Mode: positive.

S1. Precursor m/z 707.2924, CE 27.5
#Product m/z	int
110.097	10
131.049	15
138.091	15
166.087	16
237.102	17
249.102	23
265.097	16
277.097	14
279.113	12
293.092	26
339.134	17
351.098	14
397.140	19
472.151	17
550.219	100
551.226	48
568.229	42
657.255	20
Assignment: C36H43N4O11+; most likely C36H42N4O11 as [M+H]+. No structure assigned. Likely class: Tetrapyrroles and derivatives. (p = 0.94).
Fragment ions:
110.097: C7H12N+
131.049: C9H7O+
138.091: C8H12NO+
166.087: C9H12NO2+
237.102: C15H13N2O+
249.102: C16H13N2O+
265.097: C16H13N2O2+
277.097: C17H13N2O2+
279.113: C17H15N2O2+
293.092: C17H13N2O3+
339.134: C19H19N2O4+
351.098: C19H15N2O5+
397.140: C21H21N2O6+
472.151: C26H22N3O6+
550.219: C29H32N3O8+
551.226: C26H35N2O11+
568.229: C29H34N3O9+
657.255: C35H37N4O9+

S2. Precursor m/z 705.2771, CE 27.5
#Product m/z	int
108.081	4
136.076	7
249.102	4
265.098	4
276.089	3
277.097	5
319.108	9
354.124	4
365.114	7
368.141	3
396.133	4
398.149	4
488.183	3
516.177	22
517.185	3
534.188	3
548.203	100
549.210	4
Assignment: No annotation.

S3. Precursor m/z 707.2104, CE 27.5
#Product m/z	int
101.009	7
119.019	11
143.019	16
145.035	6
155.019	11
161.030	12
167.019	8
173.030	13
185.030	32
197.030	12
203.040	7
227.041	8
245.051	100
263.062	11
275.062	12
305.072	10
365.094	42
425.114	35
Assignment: Unassigned.

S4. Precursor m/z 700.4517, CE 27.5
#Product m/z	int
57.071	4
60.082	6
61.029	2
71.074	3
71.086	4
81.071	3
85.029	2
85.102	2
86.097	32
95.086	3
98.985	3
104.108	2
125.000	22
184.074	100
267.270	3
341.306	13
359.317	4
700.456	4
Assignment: Not annotated.

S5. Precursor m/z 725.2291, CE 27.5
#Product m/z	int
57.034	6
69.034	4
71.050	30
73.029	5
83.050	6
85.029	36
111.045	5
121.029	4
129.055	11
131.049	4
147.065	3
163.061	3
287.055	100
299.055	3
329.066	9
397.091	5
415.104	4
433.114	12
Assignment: C33H41O18+; most likely C33H40O18 as [M+H]+. No structure assigned. Likely class: Flavonoids. (p = 0.99).
Ranked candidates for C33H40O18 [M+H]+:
Kaempferol-3-Rhamnoside-4''-Rhamnoside-7-Rhamnoside, CC1OC(Oc2cc(O)c3c(=O)c(OC4OC(C)C(OC5OC(C)C(O)C(O)C5O)C(O)C4O)c(-c4ccc(O)cc4)oc3c2)C(O)C(O)C1O (0.05)
CC1OC(OC2C(C)OC(Oc3c(-c4ccc(O)cc4)oc4cc(O)cc(O)c4c3=O)C(OC3OC(C)C(O)C(O)C3O)C2O)C(O)C(O)C1O (in silico) (0.05)
CC1OC(Oc2cc(O)c3c(=O)c(OC4OC(C)C(O)C(O)C4OC4OC(C)C(O)C(O)C4O)c(-c4ccc(O)cc4)oc3c2)C(O)C(O)C1O (0.04)
none of these (0.86)
Fragment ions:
57.034: C3H5O+
71.050: C4H7O+
73.029: C3H5O2+
83.050: C5H7O+
85.029: C4H5O2+
111.045: C6H7O2+
129.055: C6H9O3+
287.055: C15H11O6+
329.066: C17H13O7+
415.104: C21H19O9+
433.114: C21H21O10+

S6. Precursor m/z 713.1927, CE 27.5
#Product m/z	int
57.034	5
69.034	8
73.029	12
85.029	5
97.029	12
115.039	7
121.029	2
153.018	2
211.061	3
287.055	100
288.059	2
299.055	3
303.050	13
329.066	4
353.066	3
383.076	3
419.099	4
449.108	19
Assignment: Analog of Camelliaside B (CC1OC(OCC2OC(Oc3c(-c4ccc(O)cc4)oc4cc(O)cc(O)c4c3=O)C(OC3OCC(O)C(O)C3O)C(O)C2O)C(O)C(O)C1O); mass difference -14.0157, -CH2. That gives C31H36O19 ([M+H]+). Likely change: one CH2 fewer (demethylated form or lower homolog). The link is tentative. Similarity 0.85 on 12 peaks.
Fragment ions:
57.034: C3H5O+
69.034: C4H5O+
73.029: C3H5O2+
85.029: C4H5O2+
97.029: C5H5O2+
115.039: C5H7O3+
121.029: C7H5O2+
153.018: C7H5O4+
211.061: C10H11O5+
287.055: C15H11O6+
419.099: C20H19O10+
449.108: C21H21O11+

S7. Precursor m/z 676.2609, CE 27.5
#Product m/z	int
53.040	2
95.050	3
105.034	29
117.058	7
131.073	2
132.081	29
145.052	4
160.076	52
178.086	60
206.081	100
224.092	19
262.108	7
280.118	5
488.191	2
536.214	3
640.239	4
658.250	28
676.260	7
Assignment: C33H42NO14+; most likely C33H41NO14 as [M+H]+. No structure assigned. (p = 0.96).
Fragment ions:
105.034: C7H5O+
132.081: C9H10N+
160.076: C10H10NO+
178.086: C10H12NO2+
206.081: C11H12NO3+
224.092: C11H14NO4+
262.108: C14H16NO4+
280.118: C14H18NO5+
640.239: C33H38NO12+
658.250: C33H40NO13+
676.260: C33H42NO14+ (precursor)

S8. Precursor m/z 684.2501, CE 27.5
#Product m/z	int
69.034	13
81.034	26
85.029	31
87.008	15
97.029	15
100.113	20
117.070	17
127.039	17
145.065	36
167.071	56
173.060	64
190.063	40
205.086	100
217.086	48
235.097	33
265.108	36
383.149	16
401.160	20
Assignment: The ion is C31H42NO16+. Likely class: Lignan glycosides. (p = 1.00).
Fragment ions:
69.034: C4H5O+
81.034: C5H5O+
85.029: C4H5O2+
87.008: C3H3O3+
97.029: C5H5O2+
117.070: C9H9+
127.039: C6H7O3+
145.065: C10H9O+
167.071: C9H11O3+
173.060: C11H9O2+
190.063: C11H10O3+•
205.086: C12H13O3+
217.086: C13H13O3+
235.097: C13H15O4+
265.108: C14H17O5+
383.149: C22H23O6+
401.160: C22H25O7+

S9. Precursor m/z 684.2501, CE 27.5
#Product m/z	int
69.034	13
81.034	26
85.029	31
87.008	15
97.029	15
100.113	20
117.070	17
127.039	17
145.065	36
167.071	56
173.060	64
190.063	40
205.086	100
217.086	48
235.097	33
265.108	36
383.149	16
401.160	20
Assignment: The ion is C31H42NO16+. Likely class: Lignan glycosides. (p = 1.00).
Fragment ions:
69.034: C4H5O+
81.034: C5H5O+
85.029: C4H5O2+
87.008: C3H3O3+
97.029: C5H5O2+
117.070: C9H9+
127.039: C6H7O3+
145.065: C10H9O+
167.071: C9H11O3+
173.060: C11H9O2+
190.063: C11H10O3+•
205.086: C12H13O3+
217.086: C13H13O3+
235.097: C13H15O4+
265.108: C14H17O5+
383.149: C22H23O6+
401.160: C22H25O7+

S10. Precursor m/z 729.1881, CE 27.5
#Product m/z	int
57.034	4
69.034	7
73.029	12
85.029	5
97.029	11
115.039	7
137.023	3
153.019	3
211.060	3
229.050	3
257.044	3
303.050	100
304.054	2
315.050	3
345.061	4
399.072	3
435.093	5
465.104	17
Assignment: C31H37O20+; most likely C31H36O20 as [M+H]+. No structure assigned. Likely class: Flavonoids. (p = 0.97).
Ranked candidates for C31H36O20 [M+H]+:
O=c1c(OC2OCC(O)C(O)C2OC2OCC(O)C(O)C2O)c(-c2ccc(O)c(O)c2)oc2cc(OC3OC(CO)C(O)C(O)C3O)cc(O)c12 (in silico) (0.14)
Primflaside, O=c1c(OC2OC(CO)C(OC3OC(CO)C(O)C3OC3OCC(O)C(O)C3O)C(O)C2O)c(-c2ccc(O)c(O)c2)oc2cc(O)cc(O)c12 (0.06)
O=c1c(OC2OCC(O)C(O)C2O)c(-c2ccc(O)c(O)c2)oc2cc(OC3OC(CO)C(O)C(O)C3OC3OCC(O)C(O)C3O)cc(O)c12 (0.05)
O=c1c(OC2OC(CO)C(O)C2OC2OC(CO)C(O)C(O)C2OC2OCC(O)C(O)C2O)c(-c2ccc(O)c(O)c2)oc2cc(O)cc(O)c12 (in silico) (0.03)
none of these (0.72)
Fragment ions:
57.034: C3H5O+
69.034: C4H5O+
73.029: C3H5O2+
85.029: C4H5O2+
97.029: C5H5O2+
115.039: C5H7O3+
303.050: C15H11O7+
345.061: C17H13O8+
435.093: C20H19O11+
465.104: C21H21O12+

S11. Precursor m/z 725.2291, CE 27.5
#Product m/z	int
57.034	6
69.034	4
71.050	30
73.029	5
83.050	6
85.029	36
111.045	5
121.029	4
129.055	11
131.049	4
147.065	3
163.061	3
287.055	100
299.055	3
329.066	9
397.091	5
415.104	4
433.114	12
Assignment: C33H41O18+; most likely C33H40O18 as [M+H]+. No structure assigned. Likely class: Flavonoids. (p = 0.99).
Ranked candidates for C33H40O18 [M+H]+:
Kaempferol-3-Rhamnoside-4''-Rhamnoside-7-Rhamnoside, CC1OC(Oc2cc(O)c3c(=O)c(OC4OC(C)C(OC5OC(C)C(O)C(O)C5O)C(O)C4O)c(-c4ccc(O)cc4)oc3c2)C(O)C(O)C1O (0.05)
CC1OC(OC2C(C)OC(Oc3c(-c4ccc(O)cc4)oc4cc(O)cc(O)c4c3=O)C(OC3OC(C)C(O)C(O)C3O)C2O)C(O)C(O)C1O (in silico) (0.05)
CC1OC(Oc2cc(O)c3c(=O)c(OC4OC(C)C(O)C(O)C4OC4OC(C)C(O)C(O)C4O)c(-c4ccc(O)cc4)oc3c2)C(O)C(O)C1O (0.04)
none of these (0.86)
Fragment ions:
57.034: C3H5O+
71.050: C4H7O+
73.029: C3H5O2+
83.050: C5H7O+
85.029: C4H5O2+
111.045: C6H7O2+
129.055: C6H9O3+
287.055: C15H11O6+
329.066: C17H13O7+
415.104: C21H19O9+
433.114: C21H21O10+

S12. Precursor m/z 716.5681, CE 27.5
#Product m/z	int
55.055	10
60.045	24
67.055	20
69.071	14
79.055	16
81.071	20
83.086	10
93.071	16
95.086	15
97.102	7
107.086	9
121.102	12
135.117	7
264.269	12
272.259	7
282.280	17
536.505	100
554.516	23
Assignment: The ion is C40H78NO9+. Likely class: Sphingolipids. (p = 0.99).
Fragment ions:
55.055: C4H7+
60.045: C2H6NO+
67.055: C5H7+
69.071: C5H9+
79.055: C6H7+
81.071: C6H9+
83.086: C6H11+
93.071: C7H9+
95.086: C7H11+
97.102: C7H13+
107.086: C8H11+
121.102: C9H13+
135.117: C10H15+
264.269: C18H34N+
272.259: C16H34NO2+
282.280: C18H36NO+
536.505: C34H66NO3+
554.516: C34H68NO4+

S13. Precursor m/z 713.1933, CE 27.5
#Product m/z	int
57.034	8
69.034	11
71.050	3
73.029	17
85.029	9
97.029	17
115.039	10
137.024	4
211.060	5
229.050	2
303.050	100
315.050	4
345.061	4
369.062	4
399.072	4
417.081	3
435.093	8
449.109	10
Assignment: C31H37O19+; most likely C31H36O19 as [M+H]+. No structure assigned. Likely class: Flavonoids. (p = 0.99).
Fragment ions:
57.034: C3H5O+
69.034: C4H5O+
73.029: C3H5O2+
85.029: C4H5O2+
97.029: C5H5O2+
115.039: C5H7O3+
211.060: C10H11O5+
303.050: C15H11O7+
399.072: C20H15O9+
435.093: C20H19O11+
449.109: C21H21O11+

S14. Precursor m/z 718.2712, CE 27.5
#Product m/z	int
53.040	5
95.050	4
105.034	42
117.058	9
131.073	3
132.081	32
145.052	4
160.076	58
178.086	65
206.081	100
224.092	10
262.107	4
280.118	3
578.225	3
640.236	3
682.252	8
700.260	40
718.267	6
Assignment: C35H44NO15+; most likely C35H43NO15 as [M+H]+. No structure assigned. (p = 0.97).
Fragment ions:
53.040: C4H5+
95.050: C6H7O+
105.034: C7H5O+
132.081: C9H10N+
160.076: C10H10NO+
178.086: C10H12NO2+
206.081: C11H12NO3+
224.092: C11H14NO4+
682.252: C35H40NO13+
700.260: C35H42NO14+
718.267: C35H44NO15+ (precursor)

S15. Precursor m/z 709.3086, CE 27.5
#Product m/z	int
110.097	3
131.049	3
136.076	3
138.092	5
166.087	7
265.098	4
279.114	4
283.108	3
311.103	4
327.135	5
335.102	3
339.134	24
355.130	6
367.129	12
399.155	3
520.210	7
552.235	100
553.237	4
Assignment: No annotation.

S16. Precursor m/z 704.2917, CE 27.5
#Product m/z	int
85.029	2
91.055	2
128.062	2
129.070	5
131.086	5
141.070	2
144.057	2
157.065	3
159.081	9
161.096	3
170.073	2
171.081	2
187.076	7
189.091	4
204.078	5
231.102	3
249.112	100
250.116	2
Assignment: C35H46NO14+; most likely C35H42O14 as [M+NH4]+. No structure assigned. Likely class: Lignan glycosides. (p = 0.97).
Ranked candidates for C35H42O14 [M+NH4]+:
COc1cc(C2c3c(cc(OC)c(O)c3OC)CC(CO)C2COC2OC(COC(=O)c3ccccc3)C(O)C(O)C2O)cc(OC)c1O (in silico) (0.11)
none of these (0.89)
Fragment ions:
129.070: C10H9+
131.086: C10H11+
159.081: C11H11O+
187.076: C12H11O2+
249.112: C14H17O4+

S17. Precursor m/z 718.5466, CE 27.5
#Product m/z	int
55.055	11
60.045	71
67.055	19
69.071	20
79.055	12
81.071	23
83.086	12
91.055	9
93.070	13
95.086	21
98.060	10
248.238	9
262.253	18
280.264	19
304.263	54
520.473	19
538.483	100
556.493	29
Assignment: C39H76NO10+; most likely C39H75NO10 as [M+H]+. No structure assigned. Likely class: Sphingolipids. (p = 0.97).
Fragment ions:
55.055: C4H7+
60.045: C2H6NO+
67.055: C5H7+
69.071: C5H9+
79.055: C6H7+
81.071: C6H9+
83.086: C6H11+
91.055: C7H7+
93.070: C7H9+
95.086: C7H11+
98.060: C5H8NO+
248.238: C17H30N+
262.253: C18H32N+
280.264: C18H34NO+
304.263: C20H34NO+
520.473: C33H62NO3+
538.483: C33H64NO4+

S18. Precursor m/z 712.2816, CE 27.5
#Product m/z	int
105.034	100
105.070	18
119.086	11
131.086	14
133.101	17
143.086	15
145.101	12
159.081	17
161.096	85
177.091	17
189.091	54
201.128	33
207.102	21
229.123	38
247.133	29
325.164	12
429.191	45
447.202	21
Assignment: C33H46NO16+; most likely C33H42O16 as [M+NH4]+. No structure assigned. (p = 0.98).
Fragment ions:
105.034: C7H5O+
105.070: C8H9+
119.086: C9H11+
131.086: C10H11+
133.101: C10H13+
143.086: C11H11+
145.101: C11H13+
159.081: C11H11O+
161.096: C11H13O+
177.091: C11H13O2+
189.091: C12H13O2+
201.128: C14H17O+
207.102: C12H15O3+
229.123: C15H17O2+
247.133: C15H19O3+
325.164: C17H25O6+
429.191: C24H29O7+
447.202: C24H31O8+

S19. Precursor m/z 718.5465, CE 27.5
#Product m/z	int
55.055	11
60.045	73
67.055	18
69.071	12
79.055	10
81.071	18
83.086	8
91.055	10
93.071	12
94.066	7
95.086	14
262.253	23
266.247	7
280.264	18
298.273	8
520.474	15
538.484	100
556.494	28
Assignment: C39H76NO10+; most likely C39H75NO10 as [M+H]+. No structure assigned. Likely class: Sphingolipids. (p = 0.97).
Fragment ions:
55.055: C4H7+
60.045: C2H6NO+
67.055: C5H7+
69.071: C5H9+
79.055: C6H7+
81.071: C6H9+
83.086: C6H11+
91.055: C7H7+
93.071: C7H9+
94.066: C6H8N+
95.086: C7H11+
262.253: C18H32N+
280.264: C18H34NO+
520.474: C33H62NO3+
538.484: C33H64NO4+
556.494: C33H66NO5+

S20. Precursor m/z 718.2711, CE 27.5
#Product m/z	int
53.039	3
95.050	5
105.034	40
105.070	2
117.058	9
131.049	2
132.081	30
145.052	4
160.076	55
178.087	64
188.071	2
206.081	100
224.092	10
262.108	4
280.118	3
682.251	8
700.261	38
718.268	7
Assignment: C35H44NO15+; most likely C35H43NO15 as [M+H]+. No structure assigned. (p = 0.97).
Fragment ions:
95.050: C6H7O+
105.034: C7H5O+
132.081: C9H10N+
160.076: C10H10NO+
178.087: C10H12NO2+
206.081: C11H12NO3+
224.092: C11H14NO4+
682.251: C35H40NO13+
700.261: C35H42NO14+
718.268: C35H44NO15+ (precursor)

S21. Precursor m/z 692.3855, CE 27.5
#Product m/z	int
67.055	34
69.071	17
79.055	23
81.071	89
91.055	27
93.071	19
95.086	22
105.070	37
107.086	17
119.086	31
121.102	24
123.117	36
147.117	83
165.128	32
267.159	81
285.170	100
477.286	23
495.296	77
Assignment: C33H58NO14+; most likely C33H54O14 as [M+NH4]+. No structure assigned. (p = 0.98).
Fragment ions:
67.055: C5H7+
69.071: C5H9+
79.055: C6H7+
81.071: C6H9+
91.055: C7H7+
93.071: C7H9+
95.086: C7H11+
105.070: C8H9+
107.086: C8H11+
119.086: C9H11+
121.102: C9H13+
123.117: C9H15+
147.117: C11H15+
165.128: C11H17O+
267.159: C15H23O4+
285.170: C15H25O5+
495.296: C27H43O8+

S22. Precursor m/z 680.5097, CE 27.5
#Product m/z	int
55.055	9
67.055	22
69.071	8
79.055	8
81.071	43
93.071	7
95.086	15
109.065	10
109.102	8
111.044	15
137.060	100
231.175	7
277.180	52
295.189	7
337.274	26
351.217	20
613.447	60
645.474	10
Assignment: C39H70NO8+; most likely C39H66O8 as [M+NH4]+. No structure assigned. (p = 0.94).
Fragment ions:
55.055: C4H7+
67.055: C5H7+
69.071: C5H9+
79.055: C6H7+
81.071: C6H9+
93.071: C7H9+
95.086: C7H11+
109.065: C7H9O+
109.102: C8H13+
111.044: C6H7O2+
137.060: C8H9O2+
231.175: C16H23O+
277.180: C17H25O3+
337.274: C21H37O3+
351.217: C20H31O5+
613.447: C38H61O6+
645.474: C39H65O7+

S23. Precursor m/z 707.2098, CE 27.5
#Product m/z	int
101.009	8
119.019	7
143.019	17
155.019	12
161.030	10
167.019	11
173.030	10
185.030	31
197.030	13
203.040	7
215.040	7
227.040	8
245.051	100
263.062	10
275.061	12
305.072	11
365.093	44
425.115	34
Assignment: No annotation.

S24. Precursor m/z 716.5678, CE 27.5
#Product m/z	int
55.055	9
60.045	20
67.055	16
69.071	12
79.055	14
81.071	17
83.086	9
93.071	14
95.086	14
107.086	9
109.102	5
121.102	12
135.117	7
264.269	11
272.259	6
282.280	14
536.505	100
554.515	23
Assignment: The ion is C40H78NO9+. Likely class: Sphingolipids. (p = 0.99).
Fragment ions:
55.055: C4H7+
60.045: C2H6NO+
67.055: C5H7+
69.071: C5H9+
79.055: C6H7+
81.071: C6H9+
83.086: C6H11+
93.071: C7H9+
95.086: C7H11+
107.086: C8H11+
109.102: C8H13+
121.102: C9H13+
135.117: C10H15+
264.269: C18H34N+
272.259: C16H34NO2+
282.280: C18H36NO+
536.505: C34H66NO3+
554.515: C34H68NO4+

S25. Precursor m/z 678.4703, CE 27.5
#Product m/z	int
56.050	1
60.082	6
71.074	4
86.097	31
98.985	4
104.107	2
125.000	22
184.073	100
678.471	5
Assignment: The ion is C35H69NO9P+. Likely class: Glycerophospholipids. (p = 0.98).
Fragment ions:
60.082: C3H10N+
86.097: C5H12N+
98.985: H4O4P+
125.000: C2H6O4P+
184.073: C5H15NO4P+
678.471: C35H69NO9P+ (precursor)

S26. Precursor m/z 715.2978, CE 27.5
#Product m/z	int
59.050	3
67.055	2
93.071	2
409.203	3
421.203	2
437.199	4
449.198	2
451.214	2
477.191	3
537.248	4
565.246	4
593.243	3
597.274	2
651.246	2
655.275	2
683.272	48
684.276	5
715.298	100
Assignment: C38H43N4O10+; most likely C38H42N4O10 as [M+H]+. No structure assigned. Likely class: Tetrapyrroles and derivatives. (p = 0.96).
Ranked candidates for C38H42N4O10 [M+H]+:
COC(=O)CCc1c(C)c2cc3nc(cc4nc(cc5[nH]c(cc1[nH]2)c(CCC(=O)OC)c5C)C(C)(CC(=O)OC)C4=O)C(C)(CC(=O)OC)C3=O (0.13)
COC(=O)CCc1c(CC(=O)OC)c2cc3nc(cc4nc(cc5[nH]c(cc1[nH]2)c(CCC(=O)OC)c5CC(=O)OC)C(C)(C)C4=O)C(C)(C)C3=O (0.04)
COC(=O)CCc1c(CC(=O)OC)c2cc3nc(cc4nc(cc5[nH]c(cc1[nH]2)c(CCC(=O)OC)c5CC(=O)OC)C(C)(C)C4=O)C(=O)C3(C)C (0.03)
none of these (0.80)
Fragment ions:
59.050: C3H7O+
67.055: C5H7+
93.071: C7H9+
437.199: C27H25N4O2+
477.191: C28H29O7+
537.248: C26H37N2O10+
651.246: C36H35N4O8+
683.272: C37H39N4O9+
715.298: C38H43N4O10+ (precursor)

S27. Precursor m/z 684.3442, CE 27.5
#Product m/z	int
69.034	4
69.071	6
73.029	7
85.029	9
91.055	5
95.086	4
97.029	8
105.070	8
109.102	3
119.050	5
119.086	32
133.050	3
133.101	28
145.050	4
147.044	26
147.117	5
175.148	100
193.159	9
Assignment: C30H54NO16+; most likely C30H50O16 as [M+NH4]+. No structure assigned. Likely class: Fatty Acyls. (p = 0.96).
Fragment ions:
69.034: C4H5O+
69.071: C5H9+
73.029: C3H5O2+
85.029: C4H5O2+
91.055: C7H7+
95.086: C7H11+
97.029: C5H5O2+
105.070: C8H9+
119.050: C8H7O+
119.086: C9H11+
133.101: C10H13+
147.044: C9H7O2+
147.117: C11H15+
175.148: C13H19+
193.159: C13H21O+

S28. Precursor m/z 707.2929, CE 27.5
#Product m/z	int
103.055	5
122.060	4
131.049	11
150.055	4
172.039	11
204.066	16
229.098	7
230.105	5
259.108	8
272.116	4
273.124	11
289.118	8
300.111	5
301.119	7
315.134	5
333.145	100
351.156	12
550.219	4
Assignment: Unassigned.

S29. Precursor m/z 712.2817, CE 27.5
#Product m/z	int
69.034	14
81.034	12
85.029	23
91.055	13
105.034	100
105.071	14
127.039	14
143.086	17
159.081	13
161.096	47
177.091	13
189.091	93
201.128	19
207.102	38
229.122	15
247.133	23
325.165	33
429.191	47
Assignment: C33H46NO16+; most likely C33H42O16 as [M+NH4]+. No structure assigned. (p = 0.98).
Fragment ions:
69.034: C4H5O+
81.034: C5H5O+
85.029: C4H5O2+
91.055: C7H7+
105.034: C7H5O+
105.071: C8H9+
127.039: C6H7O3+
143.086: C11H11+
159.081: C11H11O+
161.096: C11H13O+
177.091: C11H13O2+
189.091: C12H13O2+
201.128: C14H17O+
207.102: C12H15O3+
229.122: C15H17O2+
247.133: C15H19O3+
325.165: C17H25O6+
429.191: C24H29O7+

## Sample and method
Study organism: Euonymus alatus
Instrument: Q Exactive
Title: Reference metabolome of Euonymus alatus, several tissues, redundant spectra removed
